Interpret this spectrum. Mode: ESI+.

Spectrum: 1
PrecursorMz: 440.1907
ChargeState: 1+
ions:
- [83.0501, 65, "C5H7O+"]
- [95.0499, 70, "C6H7O+"]
- [109.0656, 77, "C7H9O+"]
- [227.1080, 64, "C15H15O2+"]
- [241.1234, 68, "C16H17O2+ loss of C5H13NO7"]
- [257.1177, 77, "C16H17O3+ loss of C5H13NO6"]
- [285.1131, 76]
- [299.1282, 84, "C18H19O4+ loss of C3H11NO5"]
- [327.1233, 64, "C19H19O5+ loss of C2H11NO4"]
- [345.1342, 100, "C19H21O6+ loss of C2H9NO3"]
- [359.1497, 73, "C20H23O6+ loss of CH7NO3"]
- [377.1635, 65]
- [405.1558, 99, "C21H25O8+ loss of H2O + NH3"]
- [423.1684, 88, "C21H27O9+ loss of NH3"]
Result: Ion C21H30NO9+, likely [M+NH4]+ of C21H26O9; structure open. Elutes at 354 s.

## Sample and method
Listed for the study as a whole: Synechococcus, environmental samples
Mass spectrometer: Q Exactive
Sample: material: marine DOM; method: Pos mode, MS2
Data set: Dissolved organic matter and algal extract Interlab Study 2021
